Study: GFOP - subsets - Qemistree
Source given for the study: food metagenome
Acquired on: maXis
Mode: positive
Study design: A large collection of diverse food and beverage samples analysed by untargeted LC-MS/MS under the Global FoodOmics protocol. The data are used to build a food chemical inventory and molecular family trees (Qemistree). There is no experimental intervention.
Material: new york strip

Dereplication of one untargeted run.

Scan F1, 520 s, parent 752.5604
95.0854:0.05 C7H11+
97.0654:0.03
119.0860:0.04 C9H11+
121.1025:0.05
129.0534:0.05 C6H9O3+
133.1036:0.03
135.1165:0.04 C10H15+
149.1317:0.04
184.0727:1.00 C5H15NO4P+
203.1804:0.14
269.2248:0.07 C20H29+
294.3097:0.04
295.3178:0.03
307.2990:0.15 C21H39O+
330.2730:0.05
361.2742:0.95 C23H37O3+
362.2754:0.23
363.2837:0.06
364.2595:0.06 C18H39NO4P+
389.3038:0.15 C25H41O3+
390.3071:0.06
392.2906:0.20 C20H43NO4P+
393.2907:0.05
466.3298:0.07 C23H49NO6P+
577.5201:0.11
578.5117:0.04 C36H68NO4+ (C7H11O3P lost)
611.5436:0.12
612.5369:0.06
-> Composition C43H79NO7P+; not identified further. (p = 0.99)

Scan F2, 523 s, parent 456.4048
85.0281:0.36 C4H5O2+
144.1025:0.11 C7H14NO2+
240.1021:0.02
295.2979:0.05 C20H39O+ (C7H15NO3 lost)
313.3122:0.03
337.2068:0.03
397.3331:0.14
398.3385:0.04
456.4059:1.00 precursor
-> Level 3: CAR 20:0 | C27H53NO4 | [M+H]+. Branching and the place of the chain on the backbone are not determined.

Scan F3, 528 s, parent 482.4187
85.0284:0.16 C4H5O2+
144.1020:0.11 C7H14NO2+
184.0704:0.06
311.2267:0.06
339.2588:0.04
423.3442:0.07 C26H47O4+ (C3H9N lost)
482.4210:1.00 precursor
-> Level 3: CAR 22:1 | C29H55NO4 | [M+H]+.

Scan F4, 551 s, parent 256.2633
70.0656:0.10 C4H8N+ (C12H26O lost)
83.0841:0.05 C6H11+ (C10H23NO lost)
84.0804:0.14 C5H10N+ (C11H24O lost)
96.0822:0.04
168.1737:0.04 C11H22N+ (C5H12O lost)
196.2089:0.03
238.2531:0.23 C16H32N+ (H2O lost)
256.2629:1.00 precursor
-> Ion C16H34NO+, likely [M+H]+ of C16H33NO; structure open. (p = 0.82)

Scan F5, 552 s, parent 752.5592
81.0715:0.03
105.0665:0.03
107.0867:0.04
119.0857:0.05 C9H11+
121.1012:0.04 C9H13+
133.1010:0.04
135.1183:0.06
149.1321:0.03
161.1309:0.04
184.0728:0.46 C5H15NO4P+
203.1806:0.09
269.2236:0.06
294.3138:0.09 C20H40N+
307.2999:0.14 C21H39O+
308.3020:0.04
330.2733:0.05
361.2737:1.00 C23H37O3+
362.2774:0.28
363.2798:0.04
389.3024:0.04
392.2934:0.21
393.2974:0.08
577.5190:0.13 C37H69O4+ (C6H10NO3P lost)
578.5244:0.06
611.5382:0.13 C41H71O3+ (C2H8NO4P lost)
612.5454:0.07 C37H75NO3P+ (C6H4O4 lost)
613.5547:0.03
752.5568:0.05 precursor
-> Composition C43H79NO7P+; not identified further. (p = 1.00)

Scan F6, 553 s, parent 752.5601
95.0855:0.05 C7H11+
97.0638:0.03
109.1001:0.04
119.0849:0.05 C9H11+
121.1013:0.03
129.0534:0.03
133.0991:0.04
147.1157:0.04
159.1172:0.04
171.1154:0.03
184.0726:0.47 C5H15NO4P+
203.1779:0.10 C15H23+
269.2273:0.07 C20H29+
294.3151:0.09 C20H40N+
295.3170:0.03
307.2993:0.13 C21H39O+
330.2799:0.06 C22H36NO+
361.2733:1.00 C23H37O3+
362.2774:0.30
363.2794:0.06
389.3077:0.06
392.2940:0.23 C27H38NO+
393.2960:0.05
577.5170:0.09 C37H69O4+ (C6H10NO3P lost)
578.5234:0.07 C33H73NO4P+ (C10H6O3 lost)
611.5428:0.12
612.5340:0.03
752.5546:0.04 precursor
-> Composition C43H79NO7P+; not identified further. Class: Glycerophospholipids. (p = 1.00)

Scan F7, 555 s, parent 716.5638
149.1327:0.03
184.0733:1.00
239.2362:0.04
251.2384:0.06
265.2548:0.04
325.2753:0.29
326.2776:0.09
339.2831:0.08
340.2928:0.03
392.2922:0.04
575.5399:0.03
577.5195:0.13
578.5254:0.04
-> No confident match or formula.

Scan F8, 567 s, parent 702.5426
184.0734:0.59 C5H15NO4P+
266.2866:0.05
279.2697:0.10
308.2975:0.05
313.2753:0.06
339.2906:1.00
340.2925:0.17
364.2639:0.16 C25H34NO+
561.5165:0.10
562.5240:0.04
699.4765:0.20
699.9920:0.16
700.4706:0.08
-> Composition C39H77NO7P+; not identified further. (p = 1.00)

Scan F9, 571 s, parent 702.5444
111.1136:0.02
121.1002:0.03
135.1185:0.04
149.1324:0.03
184.0730:0.19 C5H15NO4P+
247.2407:0.02
265.2548:0.06
266.2858:0.04
279.2676:0.10 C19H35O+
308.2969:0.02
313.2718:0.06 C19H37O3+
314.2774:0.03
339.2893:1.00 C21H39O3+
340.2949:0.18
364.2616:0.13
365.2591:0.04
561.5229:0.10 C37H69O3+ (C2H8NO4P lost)
562.5326:0.04 C33H73NO3P+ (C6H4O4 lost)
563.5410:0.03
699.4785:0.32
699.9817:0.21
700.4749:0.13
700.9794:0.03
-> Composition C39H77NO7P+; not identified further. Class: Glycerophospholipids. (p = 1.00)

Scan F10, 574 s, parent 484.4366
85.0284:0.32 C4H5O2+
144.1007:0.07 C7H14NO2+
184.0702:0.05
425.3629:0.11 C26H49O4+ (C3H9N lost)
481.5554:0.03
484.4362:1.00 precursor
-> CAR 22:0, C29H57NO4, [M+H]+; acylcarnitine by its class-specific fragments. Branching and the place of the chain on the backbone are not determined.

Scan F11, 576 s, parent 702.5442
95.0883:0.03
105.0690:0.03
131.0864:0.03
135.1144:0.03
149.1328:0.04
184.0726:0.06 C5H15NO4P+
265.2528:0.05 C18H33O+
266.2815:0.04
279.2708:0.08
280.2711:0.04
308.2939:0.03
313.2739:0.06 C19H37O3+
339.2899:1.00 C21H39O3+
340.2939:0.23
355.2976:0.03
364.2602:0.13
365.2635:0.03
384.3259:0.49 C26H42NO+
385.3289:0.14
401.3533:0.22
402.3571:0.06
561.5215:0.09 C37H69O3+ (C2H8NO4P lost)
562.5298:0.05 C33H73NO3P+ (C6H4O4 lost)
665.6010:0.15
666.6046:0.09
667.6064:0.02
699.4747:0.04
699.9703:0.03
-> Composition C39H77NO7P+; not identified further. (p = 1.00)

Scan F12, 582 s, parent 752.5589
93.0695:0.03
95.0829:0.03
109.1004:0.04
121.1014:0.06 C9H13+
129.0517:0.03
133.0984:0.03
184.0726:0.44 C5H15NO4P+
185.1332:0.04
203.1788:0.10 C15H23+
269.2232:0.04
294.3189:0.08
307.3008:0.09
308.3000:0.05
330.2758:0.05
361.2729:1.00 C23H37O3+
362.2770:0.25
363.2794:0.05
389.3031:0.08 C25H41O3+
392.2914:0.20
393.2982:0.04 C24H41O4+
466.3340:0.03
577.5209:0.15
578.5243:0.08
611.5397:0.15 C41H71O3+ (C2H8NO4P lost)
612.5468:0.07 C37H75NO3P+ (C6H4O4 lost)
613.5617:0.11
614.5522:0.05
752.5588:0.03 precursor
-> Composition C43H79NO7P+; not identified further. Class: Glycerophospholipids. (p = 1.00)

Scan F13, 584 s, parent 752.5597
95.0827:0.03
121.0974:0.03
129.0537:0.04
133.0997:0.03
135.1156:0.03
147.1162:0.04
184.0724:0.39 C5H15NO4P+
203.1784:0.11 C15H23+
269.2244:0.04
294.3183:0.09
307.2998:0.15 C21H39O+
308.3024:0.03
330.2824:0.03
340.2941:0.03
361.2728:1.00 C23H37O3+
362.2768:0.29
363.2810:0.05
389.3068:0.04
390.3065:0.03
392.2933:0.19
393.2953:0.03
466.3324:0.03
577.5176:0.13 C37H69O4+ (C6H10NO3P lost)
578.5161:0.06
611.5393:0.13 C41H71O3+ (C2H8NO4P lost)
612.5428:0.07 C37H75NO3P+ (C6H4O4 lost)
613.5523:0.08 C41H73O3+ (C2H6NO4P lost)
694.5085:0.04
-> Composition C43H79NO7P+; not identified further. Class: Glycerophospholipids. (p = 1.00)

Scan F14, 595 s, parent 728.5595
184.0729:1.00 C5H15NO4P+
185.0757:0.03
292.2953:0.02
307.2998:0.03
339.2891:0.38 C21H39O3+
340.2924:0.11
390.2770:0.06
587.5391:0.04 C39H71O3+ (C2H8NO4P lost)
-> Composition C41H79NO7P+; not identified further. (p = 0.98)

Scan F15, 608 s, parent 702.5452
95.0839:0.03
109.1024:0.02
111.1170:0.02
121.1015:0.05 C9H13+
124.9998:0.02
135.1174:0.03
149.1321:0.02
155.0087:0.02
184.0733:0.56 C5H15NO4P+
185.0762:0.05
247.2420:0.03
265.2522:0.05 C18H33O+
266.2831:0.05 C18H36N+
279.2683:0.10 C19H35O+
280.2707:0.03
311.2565:0.03
313.2724:0.09 C19H37O3+
337.2715:0.03
339.2899:1.00 C21H39O3+
340.2934:0.24
341.2993:0.03
364.2622:0.12
561.5276:0.11
562.5286:0.04
-> Composition C39H77NO7P+; not identified further. Class: Glycerophospholipids. (p = 1.00)

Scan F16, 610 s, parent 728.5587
86.0973:0.02
95.0868:0.03
109.1003:0.02
121.1006:0.03
135.1181:0.04
155.0085:0.03
184.0732:1.00 C5H15NO4P+
185.0748:0.03
265.2511:0.02
292.2991:0.05 C20H38N+
294.3151:0.02
307.3005:0.08 C21H39O+
308.2936:0.05 C20H38NO+
337.2746:0.48
338.2746:0.11
339.2897:0.65 C21H39O3+
340.2906:0.11
341.2898:0.02
364.2612:0.03
365.3058:0.11
367.3248:0.02
390.2782:0.09
391.2788:0.03
392.2926:0.09
393.2944:0.03
587.5402:0.11 C39H71O3+ (C2H8NO4P lost)
588.5457:0.06 C35H75NO3P+ (C6H4O4 lost)
589.5355:0.02
-> Composition C41H79NO7P+; not identified further. Class: Glycerophospholipids. (p = 1.00)

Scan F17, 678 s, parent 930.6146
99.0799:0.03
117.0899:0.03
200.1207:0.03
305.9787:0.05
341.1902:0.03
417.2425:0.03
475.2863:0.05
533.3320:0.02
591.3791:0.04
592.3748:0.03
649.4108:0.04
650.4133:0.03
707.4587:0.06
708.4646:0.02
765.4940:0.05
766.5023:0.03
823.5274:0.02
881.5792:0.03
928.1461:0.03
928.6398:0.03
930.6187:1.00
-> No annotation.

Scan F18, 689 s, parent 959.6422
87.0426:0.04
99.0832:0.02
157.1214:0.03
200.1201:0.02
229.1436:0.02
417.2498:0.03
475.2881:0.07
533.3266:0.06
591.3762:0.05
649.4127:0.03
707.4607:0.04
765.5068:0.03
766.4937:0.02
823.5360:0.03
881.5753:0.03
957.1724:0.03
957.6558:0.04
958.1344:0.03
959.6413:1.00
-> Unassigned.

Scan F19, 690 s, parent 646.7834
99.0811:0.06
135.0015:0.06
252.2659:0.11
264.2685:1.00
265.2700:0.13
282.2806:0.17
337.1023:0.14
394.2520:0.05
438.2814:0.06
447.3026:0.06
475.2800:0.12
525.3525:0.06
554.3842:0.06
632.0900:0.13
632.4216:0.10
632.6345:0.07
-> No annotation.

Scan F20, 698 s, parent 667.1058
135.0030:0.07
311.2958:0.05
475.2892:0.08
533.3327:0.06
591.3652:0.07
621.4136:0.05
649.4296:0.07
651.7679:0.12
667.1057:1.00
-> No confident match or formula.

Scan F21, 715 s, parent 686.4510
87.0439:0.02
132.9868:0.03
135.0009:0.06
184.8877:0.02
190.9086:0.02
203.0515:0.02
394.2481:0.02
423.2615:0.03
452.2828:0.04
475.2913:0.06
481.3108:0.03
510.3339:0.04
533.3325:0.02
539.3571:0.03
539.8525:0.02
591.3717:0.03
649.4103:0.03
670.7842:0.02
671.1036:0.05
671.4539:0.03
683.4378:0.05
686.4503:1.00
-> Unknown.

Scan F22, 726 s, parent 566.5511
252.2693:0.11 C17H34N+
253.2713:0.02
264.2686:1.00 C18H34N+
265.2720:0.21
282.2806:0.18
283.2828:0.04
548.5399:0.06 C36H70NO2+ (H2O lost)
549.5412:0.02
-> Cer 18:1;O2/18:0, C36H71NO3, [M+H]+; ceramide by its class-specific fragments. Double-bond positions are not determined.
